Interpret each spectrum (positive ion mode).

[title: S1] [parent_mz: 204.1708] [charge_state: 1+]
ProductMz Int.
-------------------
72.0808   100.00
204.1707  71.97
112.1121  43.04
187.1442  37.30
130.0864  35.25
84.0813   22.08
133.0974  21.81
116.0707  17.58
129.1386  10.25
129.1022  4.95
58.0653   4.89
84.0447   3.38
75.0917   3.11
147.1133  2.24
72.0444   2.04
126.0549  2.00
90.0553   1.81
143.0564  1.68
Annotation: C9H22N3O2+; most likely C9H21N3O2 as [M+H]+. No structure assigned. tR 10.9 min. Collision energy 30.
Peaks:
- m/z 58.0653 C3H8N+ (C6H14N2O2 lost)
- m/z 72.0808 C4H10N+ (C5H12N2O2 lost)
- m/z 84.0813 C5H10N+ (C4H12N2O2 lost)
- m/z 112.1121 C7H14N+ (C2H8N2O2 lost)
- m/z 116.0707 C5H10NO2+ (C4H12N2 lost)
- m/z 129.1022 C6H13N2O+ (C3H9NO lost)
- m/z 129.1386 C7H17N2+ (C2H5NO2 lost)
- m/z 130.0864 C6H12NO2+ (C3H10N2 lost)
- m/z 133.0974 C5H13N2O2+ (C4H9N lost)
- m/z 187.1442 C9H19N2O2+ (NH3 lost)
- m/z 204.1707 C9H22N3O2+ (precursor)

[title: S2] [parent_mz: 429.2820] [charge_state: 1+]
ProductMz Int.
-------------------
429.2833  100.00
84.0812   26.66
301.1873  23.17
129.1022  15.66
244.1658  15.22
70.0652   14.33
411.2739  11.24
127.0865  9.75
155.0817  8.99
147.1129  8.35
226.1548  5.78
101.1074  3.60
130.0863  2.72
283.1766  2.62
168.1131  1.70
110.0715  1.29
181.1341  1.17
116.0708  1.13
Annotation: C19H37N6O5+; most likely C19H36N6O5 as [M+H]+. No structure assigned. tR 10.9 min. Collision energy 30.
Peaks:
- m/z 70.0652 C4H8N+
- m/z 84.0812 C5H10N+
- m/z 101.1074 C5H13N2+
- m/z 110.0715 C5H8N3+
- m/z 116.0708 C5H10NO2+
- m/z 127.0865 C6H11N2O+
- m/z 129.1022 C6H13N2O+
- m/z 130.0863 C6H12NO2+
- m/z 147.1129 C6H15N2O2+
- m/z 155.0817 C7H11N2O2+
- m/z 168.1131 C8H14N3O+
- m/z 181.1341 C10H17N2O+
- m/z 226.1548 C11H20N3O2+
- m/z 244.1658 C11H22N3O3+ (C8H15N3O2 lost)
- m/z 283.1766 C13H23N4O3+ (C6H14N2O2 lost)
- m/z 301.1873 C13H25N4O4+ (C6H12N2O lost)
- m/z 429.2833 C19H37N6O5+ (precursor)
Structure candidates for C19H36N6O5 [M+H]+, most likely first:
- NCCCCC(N)C(=O)NCC(=O)N1CCCC1C(=O)NC(CCCCN)C(=O)O (in silico) (0.17)
- not listed (0.83)

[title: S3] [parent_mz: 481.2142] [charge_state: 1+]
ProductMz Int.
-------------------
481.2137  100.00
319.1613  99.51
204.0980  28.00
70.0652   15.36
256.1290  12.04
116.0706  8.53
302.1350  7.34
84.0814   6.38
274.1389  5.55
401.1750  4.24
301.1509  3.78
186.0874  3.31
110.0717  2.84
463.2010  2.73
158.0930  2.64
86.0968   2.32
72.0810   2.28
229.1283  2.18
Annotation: C18H33N4O11+; most likely C18H32N4O11 as [M+H]+. No structure assigned. Class: Carboxylic acids and derivatives. tR 11.0 min. Collision energy 30.
Peaks:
- m/z 70.0652 C4H8N+
- m/z 84.0814 C5H10N+
- m/z 116.0706 C5H10NO2+
- m/z 204.0980 C7H14N3O4+
- m/z 256.1290 C11H18N3O4+
- m/z 302.1350 C12H20N3O6+ (C6H13NO5 lost)
- m/z 319.1613 C12H23N4O6+ (C6H10O5 lost)
- m/z 481.2137 C18H33N4O11+ (precursor)
Structure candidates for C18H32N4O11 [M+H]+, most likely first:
- NC(CCCN=C1NC(=O)C(CC(O)C(O)COC2OC(CO)C(O)C(O)C2O)N1)C(=O)O (in silico) (0.10)
- not listed (0.90)

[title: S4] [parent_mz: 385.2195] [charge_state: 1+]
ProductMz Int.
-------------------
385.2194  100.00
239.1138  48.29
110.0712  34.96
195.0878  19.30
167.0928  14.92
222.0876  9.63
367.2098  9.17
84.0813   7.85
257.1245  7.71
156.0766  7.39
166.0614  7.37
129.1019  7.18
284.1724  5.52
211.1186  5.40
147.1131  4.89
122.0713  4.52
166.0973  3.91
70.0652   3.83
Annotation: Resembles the [M+H]+ spectrum of glycyl-l-histidyl-l-lysine (NCCCCC(NC(=O)C(Cc1c[nH]cn1)NC(=O)CN)C(=O)O, m/z 341.1932); the precursor differs by +C2H4O. 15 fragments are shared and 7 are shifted. Formula C16H28N6O5, [M+H]+. Treat the relationship as a lead only. tR 11.0 min. Collision energy 30.
Peaks:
- m/z 84.0813 C5H10N+
- m/z 110.0712 C5H8N3+
- m/z 122.0713 C6H8N3+
- m/z 129.1019 C6H13N2O+
- m/z 147.1131 C6H15N2O2+
- m/z 156.0766 C6H10N3O2+
- m/z 166.0614 C7H8N3O2+
- m/z 166.0973 C8H12N3O+
- m/z 167.0928 C7H11N4O+
- m/z 195.0878 C8H11N4O2+ (C8H18N2O3 lost)
- m/z 211.1186 C9H15N4O2+ (C7H14N2O3 lost)
- m/z 222.0876 C10H12N3O3+ (C6H17N3O2 lost)
- m/z 239.1138 C10H15N4O3+ (C6H14N2O2 lost)
- m/z 257.1245 C10H17N4O4+ (C6H12N2O lost)
- m/z 284.1724 C12H22N5O3+ (C4H7NO2 lost)
- m/z 367.2098 C16H27N6O4+ (H2O lost)
- m/z 385.2194 C16H29N6O5+ (precursor)

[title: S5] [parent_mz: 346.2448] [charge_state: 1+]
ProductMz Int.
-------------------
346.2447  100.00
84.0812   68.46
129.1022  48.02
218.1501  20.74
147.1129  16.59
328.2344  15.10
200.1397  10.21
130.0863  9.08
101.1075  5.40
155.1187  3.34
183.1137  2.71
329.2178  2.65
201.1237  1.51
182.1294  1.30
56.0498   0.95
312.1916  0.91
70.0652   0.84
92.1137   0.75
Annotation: C15H32N5O4+; most likely C15H31N5O4 as [M+H]+. No structure assigned. tR 11.0 min. Collision energy 30.
Peaks:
- m/z 84.0812 C5H10N+
- m/z 101.1075 C5H13N2+
- m/z 129.1022 C6H13N2O+
- m/z 130.0863 C6H12NO2+
- m/z 147.1129 C6H15N2O2+ (C9H17N3O2 lost)
- m/z 155.1187 C8H15N2O+ (C7H17N3O3 lost)
- m/z 200.1397 C9H18N3O2+ (C6H14N2O2 lost)
- m/z 218.1501 C9H20N3O3+ (C6H12N2O lost)
- m/z 328.2344 C15H30N5O3+ (H2O lost)
- m/z 346.2447 C15H32N5O4+ (precursor)
Structure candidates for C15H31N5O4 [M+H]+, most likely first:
- lysylalanyllysine, CC(NC(=O)C(N)CCCCN)C(=O)NC(CCCCN)C(=O)O (0.46)
- not listed (0.54)

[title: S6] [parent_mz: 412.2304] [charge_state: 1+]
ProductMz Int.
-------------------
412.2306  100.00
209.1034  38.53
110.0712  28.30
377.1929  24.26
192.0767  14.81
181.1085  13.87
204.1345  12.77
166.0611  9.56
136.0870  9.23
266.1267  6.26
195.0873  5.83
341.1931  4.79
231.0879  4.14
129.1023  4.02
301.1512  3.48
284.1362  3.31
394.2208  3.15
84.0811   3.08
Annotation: C17H30N7O5+; most likely C17H29N7O5 as [M+H]+. No structure assigned. tR 11.1 min. Collision energy 30.
Peaks:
- m/z 84.0811 C5H10N+
- m/z 110.0712 C5H8N3+
- m/z 129.1023 C6H13N2O+
- m/z 136.0870 C7H10N3+
- m/z 166.0611 C7H8N3O2+
- m/z 181.1085 C8H13N4O+
- m/z 192.0767 C9H10N3O2+
- m/z 195.0873 C8H11N4O2+
- m/z 204.1345 C8H18N3O3+
- m/z 209.1034 C9H13N4O2+
- m/z 284.1362 C11H18N5O4+ (C6H12N2O lost)
- m/z 301.1512 C12H21N4O5+ (C5H9N3 lost)
- m/z 341.1931 C14H25N6O4+ (C3H5NO lost)
- m/z 377.1929 C17H25N6O4+ (H2O + NH3 lost)
- m/z 394.2208 C17H28N7O4+ (H2O lost)
- m/z 412.2306 C17H30N7O5+ (precursor)
Structure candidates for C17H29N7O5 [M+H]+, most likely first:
- CC(N)C(=O)NC(Cc1cnc[nH]1)C(=O)NCC(=O)NC(CCCCN)C(=O)O (in silico) (0.20)
- not listed (0.80)

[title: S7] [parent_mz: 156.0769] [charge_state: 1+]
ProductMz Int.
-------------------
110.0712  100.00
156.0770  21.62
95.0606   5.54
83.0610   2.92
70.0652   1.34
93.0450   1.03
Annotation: The ion is C6H10N3O2+. May be an in-source fragment. tR 11.1 min. Collision energy 30.
Peaks:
- m/z 95.0606 C5H7N2+ (CH3NO2 lost)
- m/z 110.0712 C5H8N3+ (CH2O2 lost)
- m/z 156.0770 C6H10N3O2+ (precursor)

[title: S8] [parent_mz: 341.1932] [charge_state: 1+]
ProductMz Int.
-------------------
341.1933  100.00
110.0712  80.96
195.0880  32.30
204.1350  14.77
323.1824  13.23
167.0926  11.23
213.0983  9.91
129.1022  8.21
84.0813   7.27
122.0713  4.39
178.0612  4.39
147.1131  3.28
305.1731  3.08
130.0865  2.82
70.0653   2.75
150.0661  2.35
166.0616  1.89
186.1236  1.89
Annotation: The ion is C14H25N6O4+. tR 11.1 min. Collision energy 30.
Peaks:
- m/z 84.0813 C5H10N+
- m/z 110.0712 C5H8N3+
- m/z 122.0713 C6H8N3+
- m/z 129.1022 C6H13N2O+
- m/z 147.1131 C6H15N2O2+ (C8H10N4O2 lost)
- m/z 167.0926 C7H11N4O+ (C7H14N2O3 lost)
- m/z 178.0612 C8H8N3O2+ (C6H17N3O2 lost)
- m/z 195.0880 C8H11N4O2+ (C6H14N2O2 lost)
- m/z 204.1350 C8H18N3O3+ (C6H7N3O lost)
- m/z 213.0983 C8H13N4O3+ (C6H12N2O lost)
- m/z 323.1824 C14H23N6O3+ (H2O lost)
- m/z 341.1933 C14H25N6O4+ (precursor)

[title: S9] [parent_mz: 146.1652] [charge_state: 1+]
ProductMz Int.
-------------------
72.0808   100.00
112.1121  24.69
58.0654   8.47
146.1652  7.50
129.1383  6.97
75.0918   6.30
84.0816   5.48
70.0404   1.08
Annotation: [M+H]+, C7H19N3, NCCCCNCCCN, spermidine [level 2]. tR 11.2 min. Collision energy 30.
Peaks:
- m/z 58.0654 C3H8N+ (C4H12N2 lost)
- m/z 72.0808 C4H10N+ (piece *CCCCN)
- m/z 75.0918 C3H11N2+ (C4H9N lost)
- m/z 129.1383 C7H17N2+ (NH3 lost)
- m/z 146.1652 C7H20N3+ (precursor)

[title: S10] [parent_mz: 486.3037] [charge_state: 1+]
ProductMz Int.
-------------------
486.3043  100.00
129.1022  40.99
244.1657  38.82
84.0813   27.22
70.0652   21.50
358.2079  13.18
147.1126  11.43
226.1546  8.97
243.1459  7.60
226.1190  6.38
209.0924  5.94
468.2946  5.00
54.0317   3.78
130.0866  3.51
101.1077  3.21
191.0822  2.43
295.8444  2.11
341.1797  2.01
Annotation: C21H40N7O6+; most likely C21H39N7O6 as [M+H]+. No structure assigned. tR 11.3 min. Collision energy 30.
Peaks:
- m/z 70.0652 C4H8N+
- m/z 84.0813 C5H10N+
- m/z 101.1077 C5H13N2+
- m/z 129.1022 C6H13N2O+
- m/z 130.0866 C6H12NO2+
- m/z 147.1126 C6H15N2O2+
- m/z 191.0822 C10H11N2O2+
- m/z 209.0924 C10H13N2O3+
- m/z 226.1190 C10H16N3O3+
- m/z 226.1546 C11H20N3O2+
- m/z 243.1459 C10H19N4O3+
- m/z 244.1657 C11H22N3O3+
- m/z 358.2079 C15H28N5O5+ (C6H12N2O lost)
- m/z 468.2946 C21H38N7O5+ (H2O lost)
- m/z 486.3043 C21H40N7O6+ (precursor)
Structure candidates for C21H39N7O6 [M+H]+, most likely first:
- NCCCCC(N)C(=O)NC(CC(N)=O)C(=O)N1CCCC1C(=O)NC(CCCCN)C(=O)O (in silico) (0.17)
- not listed (0.83)

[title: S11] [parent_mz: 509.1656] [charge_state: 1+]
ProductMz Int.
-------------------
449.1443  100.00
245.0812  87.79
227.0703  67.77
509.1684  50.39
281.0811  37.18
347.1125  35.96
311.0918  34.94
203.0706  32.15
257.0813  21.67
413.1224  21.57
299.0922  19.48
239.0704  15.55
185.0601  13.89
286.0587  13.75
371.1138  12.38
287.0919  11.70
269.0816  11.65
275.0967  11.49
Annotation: Tentative composition C24H29O12+. tR 11.3 min. Collision energy 30.
Peaks:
- m/z 185.0601 C12H9O2+
- m/z 203.0706 C12H11O3+
- m/z 227.0703 C14H11O3+
- m/z 239.0704 C15H11O3+
- m/z 245.0812 C14H13O4+
- m/z 257.0813 C15H13O4+
- m/z 269.0816 C16H13O4+
- m/z 275.0967 C8H19O10+
- m/z 281.0811 C17H13O4+
- m/z 287.0919 C16H15O5+
- m/z 299.0922 C17H15O5+
- m/z 311.0918 C18H15O5+ (C6H14O7 lost)
- m/z 347.1125 C18H19O7+ (C6H10O5 lost)
- m/z 371.1138 C20H19O7+ (C4H10O5 lost)
- m/z 413.1224 C22H21O8+ (C2H8O4 lost)
- m/z 449.1443 C22H25O10+ (C2H4O2 lost)
- m/z 509.1684 C24H29O12+ (precursor)

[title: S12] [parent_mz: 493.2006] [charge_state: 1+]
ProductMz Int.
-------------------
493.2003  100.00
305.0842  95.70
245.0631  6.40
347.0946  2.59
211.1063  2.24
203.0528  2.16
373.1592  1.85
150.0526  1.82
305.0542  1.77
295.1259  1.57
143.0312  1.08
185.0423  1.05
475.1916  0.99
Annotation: C18H34N2NaO12+; most likely C18H34N2O12 as [M+Na]+. No structure assigned. tR 11.4 min. Collision energy 30.
Peaks:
- m/z 245.0631 C8H14NaO7+
- m/z 305.0842 C10H18NaO9+ (C8H16N2O3 lost)
- m/z 493.2003 C18H34N2NaO12+ (precursor)

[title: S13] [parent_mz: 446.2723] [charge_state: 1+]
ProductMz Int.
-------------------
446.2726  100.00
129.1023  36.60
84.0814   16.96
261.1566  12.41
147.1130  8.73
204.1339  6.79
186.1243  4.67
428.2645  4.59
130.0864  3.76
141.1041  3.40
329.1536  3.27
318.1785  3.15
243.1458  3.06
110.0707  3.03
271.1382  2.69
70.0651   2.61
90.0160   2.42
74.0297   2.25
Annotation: C18H36N7O6+; most likely C18H35N7O6 as [M+H]+. No structure assigned. tR 11.4 min. Collision energy 30.
Peaks:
- m/z 70.0651 C4H8N+
- m/z 84.0814 C5H10N+
- m/z 110.0707 C5H8N3+
- m/z 129.1023 C6H13N2O+
- m/z 130.0864 C6H12NO2+
- m/z 147.1130 C6H15N2O2+
- m/z 186.1243 C8H16N3O2+
- m/z 204.1339 C8H18N3O3+
- m/z 243.1458 C10H19N4O3+
- m/z 261.1566 C10H21N4O4+ (C8H15N3O2 lost)
- m/z 446.2726 C18H36N7O6+ (precursor)
Structure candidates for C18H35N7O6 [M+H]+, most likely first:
- NCCCCC(N)C(=O)NCC(=O)NCC(=O)NCC(=O)NC(CCCCN)C(=O)O (0.12)
- NCCCCC(N)C(=O)NCC(=O)NC(CC(N)=O)C(=O)NC(CCCCN)C(=O)O (0.06)
- not listed (0.82)

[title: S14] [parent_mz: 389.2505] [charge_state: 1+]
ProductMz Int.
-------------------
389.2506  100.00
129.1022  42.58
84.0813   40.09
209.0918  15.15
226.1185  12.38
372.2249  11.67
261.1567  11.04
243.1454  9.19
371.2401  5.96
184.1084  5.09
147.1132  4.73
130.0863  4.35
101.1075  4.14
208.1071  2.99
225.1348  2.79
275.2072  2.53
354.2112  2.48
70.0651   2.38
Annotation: C16H33N6O5+; most likely C16H32N6O5 as [M+H]+. No structure assigned. Class: Polypeptides. tR 11.5 min. Collision energy 30.
Peaks:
- m/z 70.0651 C4H8N+
- m/z 84.0813 C5H10N+
- m/z 101.1075 C5H13N2+
- m/z 129.1022 C6H13N2O+
- m/z 130.0863 C6H12NO2+
- m/z 147.1132 C6H15N2O2+
- m/z 184.1084 C8H14N3O2+
- m/z 209.0918 C10H13N2O3+ (C6H20N4O2 lost)
- m/z 225.1348 C10H17N4O2+ (C6H16N2O3 lost)
- m/z 226.1185 C10H16N3O3+ (C6H17N3O2 lost)
- m/z 243.1454 C10H19N4O3+ (C6H14N2O2 lost)
- m/z 261.1567 C10H21N4O4+ (C6H12N2O lost)
- m/z 275.2072 C12H27N4O3+ (C4H6N2O2 lost)
- m/z 371.2401 C16H31N6O4+ (H2O lost)
- m/z 372.2249 C16H30N5O5+ (NH3 lost)
- m/z 389.2506 C16H33N6O5+ (precursor)
Structure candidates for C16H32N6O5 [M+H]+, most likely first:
- Lys-Asn-Lys, NCCCCC(N)C(=O)NC(CC(N)=O)C(=O)NC(CCCCN)C(=O)O (0.08)
- Asn-Lys-Lys, NCCCCC(NC(=O)C(CCCCN)NC(=O)C(N)CC(N)=O)C(=O)O (0.06)
- not listed (0.86)

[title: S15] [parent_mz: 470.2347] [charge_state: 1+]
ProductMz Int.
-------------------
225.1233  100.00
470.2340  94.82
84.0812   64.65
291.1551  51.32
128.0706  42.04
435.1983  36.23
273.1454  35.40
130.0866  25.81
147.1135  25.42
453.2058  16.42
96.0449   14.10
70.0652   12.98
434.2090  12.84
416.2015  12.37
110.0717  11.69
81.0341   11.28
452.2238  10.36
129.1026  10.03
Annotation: Ion C18H36N3O11+; neutral C18H35N3O11, RDBE 3; structure open. tR 11.5 min. Collision energy 30.
Peaks:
- m/z 70.0652 C4H8N+
- m/z 81.0341 C5H5O+
- m/z 84.0812 C5H10N+
- m/z 96.0449 C5H6NO+
- m/z 110.0717 C5H8N3+
- m/z 128.0706 C6H10NO2+
- m/z 129.1026 C6H13N2O+
- m/z 130.0866 C6H12NO2+
- m/z 147.1135 C6H15N2O2+
- m/z 225.1233 C11H17N2O3+
- m/z 273.1454 C12H21N2O5+ (C6H15NO6 lost)
- m/z 291.1551 C12H23N2O6+ (C6H13NO5 lost)
- m/z 435.1983 C18H31N2O10+ (H2O + NH3 lost)
- m/z 452.2238 C18H34N3O10+ (H2O lost)
- m/z 470.2340 C18H36N3O11+ (precursor)

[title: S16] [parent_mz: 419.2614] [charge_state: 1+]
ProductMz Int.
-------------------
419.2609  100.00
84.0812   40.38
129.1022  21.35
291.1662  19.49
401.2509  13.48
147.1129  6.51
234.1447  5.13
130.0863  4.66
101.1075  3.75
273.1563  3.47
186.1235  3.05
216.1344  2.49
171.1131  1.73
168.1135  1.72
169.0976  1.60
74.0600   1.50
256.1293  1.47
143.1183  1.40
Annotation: C17H35N6O6+; most likely C17H34N6O6 as [M+H]+. No structure assigned. tR 11.5 min. Collision energy 30.
Peaks:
- m/z 84.0812 C5H10N+
- m/z 101.1075 C5H13N2+
- m/z 129.1022 C6H13N2O+
- m/z 130.0863 C6H12NO2+
- m/z 147.1129 C6H15N2O2+
- m/z 168.1135 C8H14N3O+
- m/z 171.1131 C8H15N2O2+
- m/z 186.1235 C8H16N3O2+
- m/z 216.1344 C9H18N3O3+
- m/z 234.1447 C9H20N3O4+ (C8H15N3O2 lost)
- m/z 273.1563 C11H21N4O4+ (C6H14N2O2 lost)
- m/z 291.1662 C11H23N4O5+ (C6H12N2O lost)
- m/z 401.2509 C17H33N6O5+ (H2O lost)
- m/z 419.2609 C17H35N6O6+ (precursor)
Structure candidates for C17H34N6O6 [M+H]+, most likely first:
- NCCCCC(N)C(=O)NCC(=O)NC(CO)C(=O)NC(CCCCN)C(=O)O (in silico) (0.17)
- not listed (0.83)

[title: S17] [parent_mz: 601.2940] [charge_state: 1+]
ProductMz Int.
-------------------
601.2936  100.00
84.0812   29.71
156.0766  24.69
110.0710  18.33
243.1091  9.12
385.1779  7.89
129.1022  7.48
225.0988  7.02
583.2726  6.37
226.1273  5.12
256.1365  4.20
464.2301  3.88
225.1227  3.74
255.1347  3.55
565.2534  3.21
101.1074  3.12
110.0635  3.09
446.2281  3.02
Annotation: C24H41N8O10+; most likely C24H40N8O10 as [M+H]+. No structure assigned. Class: Polypeptides. tR 11.6 min. Collision energy 30.
Peaks:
- m/z 84.0812 C5H10N+
- m/z 101.1074 C5H13N2+
- m/z 110.0710 C5H8N3+
- m/z 129.1022 C6H13N2O+
- m/z 156.0766 C6H10N3O2+
- m/z 225.0988 C9H13N4O3+
- m/z 225.1227 C11H17N2O3+
- m/z 243.1091 C9H15N4O4+
- m/z 601.2936 C24H41N8O10+ (precursor)
Structure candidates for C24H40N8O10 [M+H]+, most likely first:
- CC(O)C(NC(=O)C(N)CCCCN)C(=O)NC(CCC(=O)O)C(=O)NC(CO)C(=O)NC(Cc1cnc[nH]1)C(=O)O (in silico) (0.17)
- not listed (0.83)

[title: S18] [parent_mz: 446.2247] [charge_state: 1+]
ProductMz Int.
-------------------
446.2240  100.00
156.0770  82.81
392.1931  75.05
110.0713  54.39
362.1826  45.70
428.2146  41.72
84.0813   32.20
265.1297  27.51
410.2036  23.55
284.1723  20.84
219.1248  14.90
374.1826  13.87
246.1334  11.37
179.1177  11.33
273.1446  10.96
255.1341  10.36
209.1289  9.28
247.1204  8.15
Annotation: C18H32N5O8+; most likely C18H31N5O8 as [M+H]+. No structure assigned. tR 11.7 min. Collision energy 30.
Peaks:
- m/z 84.0813 C5H10N+
- m/z 110.0713 C5H8N3+
- m/z 156.0770 C6H10N3O2+
- m/z 179.1177 C10H15N2O+
- m/z 209.1289 C11H17N2O2+
- m/z 219.1248 C11H15N4O+
- m/z 246.1334 C11H20NO5+
- m/z 255.1341 C12H19N2O4+ (C6H13N3O4 lost)
- m/z 265.1297 C12H17N4O3+ (C6H15NO5 lost)
- m/z 273.1446 C12H21N2O5+ (C6H11N3O3 lost)
- m/z 284.1723 C12H22N5O3+ (C6H10O5 lost)
- m/z 362.1826 C17H24N5O4+ (CH8O4 lost)
- m/z 374.1826 C18H24N5O4+ (H8O4 lost)
- m/z 392.1931 C18H26N5O5+ (3 H2O lost)
- m/z 410.2036 C18H28N5O6+ (2 H2O lost)
- m/z 428.2146 C18H30N5O7+ (H2O lost)
- m/z 446.2240 C18H32N5O8+ (precursor)
Structure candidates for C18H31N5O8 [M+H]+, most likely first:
- NCCCCC(NCC(=O)C(O)C(O)C(O)CO)C(=O)NC(Cc1cnc[nH]1)C(=O)O (in silico) (0.06)
- NC(CCCCNCC(=O)C(O)C(O)C(O)CO)C(=O)NC(Cc1cnc[nH]1)C(=O)O (in silico) (0.06)
- not listed (0.88)

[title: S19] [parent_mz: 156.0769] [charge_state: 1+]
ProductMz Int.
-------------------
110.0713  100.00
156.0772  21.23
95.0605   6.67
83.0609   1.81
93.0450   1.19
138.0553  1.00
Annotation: Best structure, with high confidence: histidine, NC(Cc1c[nH]cn1)C(=O)O (C6H9N3O2, [M+H]+). tR 11.7 min. Collision energy 30.
Peaks:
- m/z 95.0605 C5H7N2+ (CH3NO2 lost)
- m/z 110.0713 C5H8N3+ histidine immonium
- m/z 156.0772 C6H10N3O2+ (precursor)
Structure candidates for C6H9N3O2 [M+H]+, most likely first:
- histidine, NC(Cc1c[nH]cn1)C(=O)O (0.91)
- not listed (0.09)

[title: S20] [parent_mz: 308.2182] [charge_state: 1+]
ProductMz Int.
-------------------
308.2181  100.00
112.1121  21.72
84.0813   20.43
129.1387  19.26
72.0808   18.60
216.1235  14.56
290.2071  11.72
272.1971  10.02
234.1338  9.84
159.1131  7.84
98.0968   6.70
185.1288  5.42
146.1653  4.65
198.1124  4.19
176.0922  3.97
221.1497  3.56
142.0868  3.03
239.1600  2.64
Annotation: C13H30N3O5+; most likely C13H29N3O5 as [M+H]+. No structure assigned. tR 11.7 min. Collision energy 30.
Peaks:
- m/z 72.0808 C4H10N+
- m/z 84.0813 C5H10N+
- m/z 98.0968 C6H12N+
- m/z 112.1121 C7H14N+ (C6H16N2O5 lost)
- m/z 129.1387 C7H17N2+ (C6H13NO5 lost)
- m/z 142.0868 C7H12NO2+ (C6H18N2O3 lost)
- m/z 146.1653 C7H20N3+ (C6H10O5 lost)
- m/z 159.1131 C7H15N2O2+ (C6H15NO3 lost)
- m/z 176.0922 C7H14NO4+ (C6H16N2O lost)
- m/z 198.1124 C10H16NO3+ (C3H14N2O2 lost)
- m/z 216.1235 C10H18NO4+ (C3H12N2O lost)
- m/z 221.1497 C9H21N2O4+ (C4H9NO lost)
- m/z 234.1338 C10H20NO5+ (C3H10N2 lost)
- m/z 239.1600 C9H23N2O5+ (C4H7N lost)
- m/z 272.1971 C13H26N3O3+ (2 H2O lost)
- m/z 290.2071 C13H28N3O4+ (H2O lost)
- m/z 308.2181 C13H30N3O5+ (precursor)

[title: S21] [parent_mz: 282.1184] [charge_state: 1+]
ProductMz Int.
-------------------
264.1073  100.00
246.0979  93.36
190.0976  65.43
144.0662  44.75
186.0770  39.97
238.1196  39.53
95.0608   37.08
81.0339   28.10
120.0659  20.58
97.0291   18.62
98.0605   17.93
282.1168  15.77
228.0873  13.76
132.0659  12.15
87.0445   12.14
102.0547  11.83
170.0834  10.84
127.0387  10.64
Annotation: C10H20NO8+; most likely C10H19NO8 as [M+H]+. No structure assigned. tR 11.7 min. Collision energy 30.
Peaks:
- m/z 81.0339 C5H5O+
- m/z 87.0445 C4H7O2+ (C6H13NO6 lost)
- m/z 97.0291 C5H5O2+ (C5H15NO6 lost)
- m/z 98.0605 C5H8NO+ (C5H12O7 lost)
- m/z 102.0547 C4H8NO2+ (C6H12O6 lost)
- m/z 120.0659 C4H10NO3+ (C6H10O5 lost)
- m/z 127.0387 C6H7O3+ (C4H13NO5 lost)
- m/z 132.0659 C5H10NO3+ (C5H10O5 lost)
- m/z 144.0662 C6H10NO3+ (C4H10O5 lost)
- m/z 186.0770 C8H12NO4+ (C2H8O4 lost)
- m/z 228.0873 C10H14NO5+ (3 H2O lost)
- m/z 246.0979 C10H16NO6+ (2 H2O lost)
- m/z 264.1073 C10H18NO7+ (H2O lost)
- m/z 282.1168 C10H20NO8+ (precursor)
Structure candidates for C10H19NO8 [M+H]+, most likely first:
- CC(O)C(NCC1(O)OCC(O)C(O)C1O)C(=O)O (0.13)
- CC(O)C(NC(C=O)C(O)C(O)C(O)CO)C(=O)O (in silico) (0.09)
- CC(O)C(N)C(=O)OC(C=O)C(O)C(O)C(O)CO (0.07)
- CC(OCC1OC(O)C(O)C(O)C1O)C(N)C(=O)O (0.05)
- not listed (0.66)

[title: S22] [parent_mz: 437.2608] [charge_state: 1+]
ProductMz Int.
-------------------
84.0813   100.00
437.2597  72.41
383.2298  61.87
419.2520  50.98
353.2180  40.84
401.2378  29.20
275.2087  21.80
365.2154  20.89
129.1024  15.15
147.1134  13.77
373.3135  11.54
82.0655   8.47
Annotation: C18H37N4O8+; most likely C18H36N4O8 as [M+H]+. No structure assigned. tR 11.8 min. Collision energy 30.
Peaks:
- m/z 82.0655 C5H8N+
- m/z 84.0813 C5H10N+
- m/z 129.1024 C6H13N2O+
- m/z 147.1134 C6H15N2O2+
- m/z 275.2087 C12H27N4O3+ (C6H10O5 lost)
- m/z 383.2298 C18H31N4O5+ (3 H2O lost)
- m/z 437.2597 C18H37N4O8+ (precursor)
Structure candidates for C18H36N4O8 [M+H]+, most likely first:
- NC(CCCCNC(=O)C(N)CCCCNC1C(O)OC(CO)C(O)C1O)C(=O)O (in silico) (0.06)
- NCCCCC(NC(=O)C(N)CCCCNC1C(O)OC(CO)C(O)C1O)C(=O)O (in silico) (0.04)
- NCCCCC(NC(=O)C(CCCCN)NCC(=O)C(O)C(O)C(O)CO)C(=O)O (in silico) (0.03)
- not listed (0.87)

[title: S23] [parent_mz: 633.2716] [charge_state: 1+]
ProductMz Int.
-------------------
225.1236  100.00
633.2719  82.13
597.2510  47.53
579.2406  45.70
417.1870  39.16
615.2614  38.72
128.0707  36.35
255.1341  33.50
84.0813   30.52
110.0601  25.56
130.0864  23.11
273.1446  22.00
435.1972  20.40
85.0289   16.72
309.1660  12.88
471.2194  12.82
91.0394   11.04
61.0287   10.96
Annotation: C24H45N2O17+; most likely C24H44N2O17 as [M+H]+. No structure assigned. tR 12.1 min. Collision energy 30.
Peaks:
- m/z 61.0287 C2H5O2+
- m/z 84.0813 C5H10N+
- m/z 85.0289 C4H5O2+
- m/z 91.0394 C3H7O3+
- m/z 110.0601 C6H8NO+
- m/z 128.0707 C6H10NO2+
- m/z 130.0864 C6H12NO2+
- m/z 225.1236 C11H17N2O3+
- m/z 255.1341 C12H19N2O4+
- m/z 273.1446 C12H21N2O5+
- m/z 309.1660 C12H25N2O7+
- m/z 435.1972 C18H31N2O10+ (C6H14O7 lost)
- m/z 471.2194 C18H35N2O12+ (C6H10O5 lost)
- m/z 579.2406 C24H39N2O14+ (3 H2O lost)
- m/z 597.2510 C24H41N2O15+ (2 H2O lost)
- m/z 615.2614 C24H43N2O16+ (H2O lost)
- m/z 633.2719 C24H45N2O17+ (precursor)

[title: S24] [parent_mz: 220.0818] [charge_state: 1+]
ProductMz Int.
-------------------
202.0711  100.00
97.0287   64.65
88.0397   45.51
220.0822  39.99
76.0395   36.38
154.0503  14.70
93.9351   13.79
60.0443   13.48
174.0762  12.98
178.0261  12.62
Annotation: The ion is C8H14NO6+. tR 12.2 min. Collision energy 30.
Peaks:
- m/z 60.0443 C2H6NO+ (C6H8O5 lost)
- m/z 76.0395 C2H6NO2+ (C6H8O4 lost)
- m/z 88.0397 C3H6NO2+ (C5H8O4 lost)
- m/z 97.0287 C5H5O2+ (C3H9NO4 lost)
- m/z 154.0503 C7H8NO3+ (CH6O3 lost)
- m/z 174.0762 C7H12NO4+ (CH2O2 lost)
- m/z 202.0711 C8H12NO5+ (H2O lost)
- m/z 220.0822 C8H14NO6+ (precursor)

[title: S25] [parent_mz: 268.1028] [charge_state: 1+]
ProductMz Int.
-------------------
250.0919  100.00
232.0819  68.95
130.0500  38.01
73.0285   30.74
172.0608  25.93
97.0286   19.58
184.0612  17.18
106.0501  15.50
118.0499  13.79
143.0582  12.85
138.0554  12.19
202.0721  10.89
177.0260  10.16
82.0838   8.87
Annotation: C9H18NO8+; most likely C9H17NO8 as [M+H]+. No structure assigned. tR 12.4 min. Collision energy 30.
Peaks:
- m/z 73.0285 C3H5O2+ (C6H13NO6 lost)
- m/z 97.0286 C5H5O2+ (C4H13NO6 lost)
- m/z 106.0501 C3H8NO3+ (C6H10O5 lost)
- m/z 118.0499 C4H8NO3+ (C5H10O5 lost)
- m/z 130.0500 C5H8NO3+ (C4H10O5 lost)
- m/z 138.0554 C7H8NO2+ (C2H10O6 lost)
- m/z 172.0608 C7H10NO4+ (C2H8O4 lost)
- m/z 184.0612 C8H10NO4+ (CH8O4 lost)
- m/z 202.0721 C8H12NO5+ (CH6O3 lost)
- m/z 232.0819 C9H14NO6+ (2 H2O lost)
- m/z 250.0919 C9H16NO7+ (H2O lost)

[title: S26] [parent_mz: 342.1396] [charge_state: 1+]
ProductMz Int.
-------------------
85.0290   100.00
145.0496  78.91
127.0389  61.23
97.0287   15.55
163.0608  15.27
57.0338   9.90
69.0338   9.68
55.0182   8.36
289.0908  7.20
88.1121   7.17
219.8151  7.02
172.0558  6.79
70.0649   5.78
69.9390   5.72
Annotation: The ion is C12H24NO10+. tR 12.6 min. Collision energy 30.
Peaks:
- m/z 55.0182 C3H3O+
- m/z 57.0338 C3H5O+
- m/z 69.0338 C4H5O+
- m/z 85.0290 C4H5O2+
- m/z 97.0287 C5H5O2+
- m/z 127.0389 C6H7O3+
- m/z 145.0496 C6H9O4+ (C6H15NO6 lost)
- m/z 163.0608 C6H11O5+ (C6H13NO5 lost)

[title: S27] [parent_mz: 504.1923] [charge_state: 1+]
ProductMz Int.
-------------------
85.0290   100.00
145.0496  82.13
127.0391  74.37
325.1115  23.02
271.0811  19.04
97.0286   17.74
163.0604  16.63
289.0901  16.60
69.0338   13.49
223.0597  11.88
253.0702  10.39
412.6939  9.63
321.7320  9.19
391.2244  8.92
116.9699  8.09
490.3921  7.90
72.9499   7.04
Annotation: C18H34NO15+; most likely C18H30O15 as [M+NH4]+. No structure assigned. tR 13.0 min. Collision energy 30.
Peaks:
- m/z 69.0338 C4H5O+
- m/z 85.0290 C4H5O2+
- m/z 97.0286 C5H5O2+
- m/z 127.0391 C6H7O3+
- m/z 145.0496 C6H9O4+
- m/z 163.0604 C6H11O5+
- m/z 223.0597 C11H11O5+
- m/z 253.0702 C12H13O6+
- m/z 271.0811 C12H15O7+

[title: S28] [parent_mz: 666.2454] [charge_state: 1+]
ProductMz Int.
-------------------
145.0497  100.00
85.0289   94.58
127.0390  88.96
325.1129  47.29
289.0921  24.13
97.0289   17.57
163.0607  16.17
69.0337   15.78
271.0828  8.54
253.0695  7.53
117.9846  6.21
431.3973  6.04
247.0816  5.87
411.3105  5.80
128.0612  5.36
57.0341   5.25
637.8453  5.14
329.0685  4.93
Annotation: C24H44NO20+; most likely C24H40O20 as [M+NH4]+. No structure assigned. tR 13.0 min. Collision energy 30.
Peaks:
- m/z 57.0341 C3H5O+
- m/z 69.0337 C4H5O+
- m/z 85.0289 C4H5O2+
- m/z 97.0289 C5H5O2+
- m/z 127.0390 C6H7O3+
- m/z 145.0497 C6H9O4+
- m/z 163.0607 C6H11O5+
- m/z 247.0816 C10H15O7+
- m/z 289.0921 C12H17O8+
- m/z 325.1129 C12H21O10+
Structure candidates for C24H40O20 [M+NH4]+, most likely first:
- Cyclotetraglucose, OCC1OC2OCC3OC(OC4C(O)C(CO)OC(OCC5OC(OC(C1O)C2O)C(O)C(O)C5O)C4O)C(O)C(O)C3O (0.07)
- OC1C2COC3OC(COC4OC(COC5OC(COC(O2)C(O)C1O)C(O)C(O)C5O)C(O)C(O)C4O)C(O)C(O)C3O (0.05)
- not listed (0.88)

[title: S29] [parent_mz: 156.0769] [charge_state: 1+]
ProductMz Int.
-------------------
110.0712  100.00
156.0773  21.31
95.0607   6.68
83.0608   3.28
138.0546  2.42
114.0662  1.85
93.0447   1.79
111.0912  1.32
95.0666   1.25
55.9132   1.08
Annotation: Best structure, with high confidence: histidine, NC(Cc1c[nH]cn1)C(=O)O (C6H9N3O2, [M+H]+). Class: Carboxylic acids and derivatives. tR 13.0 min. Collision energy 30.
Peaks:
- m/z 95.0607 C5H7N2+ (CH3NO2 lost)
- m/z 110.0712 C5H8N3+ histidine immonium
- m/z 156.0773 C6H10N3O2+ (precursor)
Structure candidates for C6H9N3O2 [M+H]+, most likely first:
- histidine, NC(Cc1c[nH]cn1)C(=O)O (0.90)
- not listed (0.10)

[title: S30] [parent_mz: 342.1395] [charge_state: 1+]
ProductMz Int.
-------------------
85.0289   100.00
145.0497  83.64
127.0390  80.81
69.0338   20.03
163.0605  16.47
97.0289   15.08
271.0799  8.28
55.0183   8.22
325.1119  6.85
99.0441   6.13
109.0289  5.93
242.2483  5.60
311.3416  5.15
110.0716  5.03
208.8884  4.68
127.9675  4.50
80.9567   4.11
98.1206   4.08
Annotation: C12H24NO10+; most likely C12H20O10 as [M+NH4]+. No structure assigned. tR 13.1 min. Collision energy 30.
Peaks:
- m/z 55.0183 C3H3O+
- m/z 69.0338 C4H5O+
- m/z 85.0289 C4H5O2+
- m/z 97.0289 C5H5O2+
- m/z 99.0441 C5H7O2+
- m/z 109.0289 C6H5O2+
- m/z 127.0390 C6H7O3+
- m/z 145.0497 C6H9O4+ (C6H15NO6 lost)
- m/z 163.0605 C6H11O5+ (C6H13NO5 lost)
Structure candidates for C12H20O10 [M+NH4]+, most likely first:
- bis-fructose 2',1:2,1'-dianhydride, OCC1OC2(COC3(CO2)OC(CO)C(O)C3O)C(O)C1O (0.11)
- OCC1OC(O)C(O)C(O)C1OC1OC2COC(C2O)C1O (0.10)
- OCC1OC2OCC3(OCC(O)C(O)C3O)OC2C(O)C1O (0.10)
- OCC1OC2OC3C(OC(CO)C(O)C3O)OC2C(O)C1O (0.10)
- OCC1OC2OCC3(OC(CO)C(O)C3O)OC2C(O)C1O (0.09)
- not listed (0.50)

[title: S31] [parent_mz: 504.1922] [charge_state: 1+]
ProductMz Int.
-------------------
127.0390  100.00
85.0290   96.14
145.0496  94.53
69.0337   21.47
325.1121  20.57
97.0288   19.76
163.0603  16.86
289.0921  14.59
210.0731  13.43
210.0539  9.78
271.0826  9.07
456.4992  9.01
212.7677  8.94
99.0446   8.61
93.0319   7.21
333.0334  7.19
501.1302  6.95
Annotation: C18H34NO15+; most likely C18H30O15 as [M+NH4]+. No structure assigned. tR 13.4 min. Collision energy 30.
Peaks:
- m/z 69.0337 C4H5O+
- m/z 85.0290 C4H5O2+
- m/z 97.0288 C5H5O2+
- m/z 99.0446 C5H7O2+
- m/z 127.0390 C6H7O3+
- m/z 145.0496 C6H9O4+
- m/z 163.0603 C6H11O5+

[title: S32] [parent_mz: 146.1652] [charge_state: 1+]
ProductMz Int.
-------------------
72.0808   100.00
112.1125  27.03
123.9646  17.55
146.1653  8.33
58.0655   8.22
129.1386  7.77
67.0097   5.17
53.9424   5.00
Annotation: Best structure, with high confidence: spermidine, NCCCCNCCCN (C7H19N3, [M+H]+). tR 14.0 min. Collision energy 30.
Peaks:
- m/z 58.0655 C3H8N+ (C4H12N2 lost)
- m/z 72.0808 C4H10N+ (piece *CCCCN)
- m/z 129.1386 C7H17N2+ (NH3 lost)
- m/z 146.1653 C7H20N3+ (precursor)
Structure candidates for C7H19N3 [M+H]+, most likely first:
- spermidine, NCCCCNCCCN (0.93)
- not listed (0.07)

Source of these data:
MS platform: Thermo Q Exactive HF hybrid Orbitrap
Run details: run type: pooled QC; material: Feces; chromatography: HILIC; XBridge BEH Amide (100 x 2.1mm,2.5um)
Data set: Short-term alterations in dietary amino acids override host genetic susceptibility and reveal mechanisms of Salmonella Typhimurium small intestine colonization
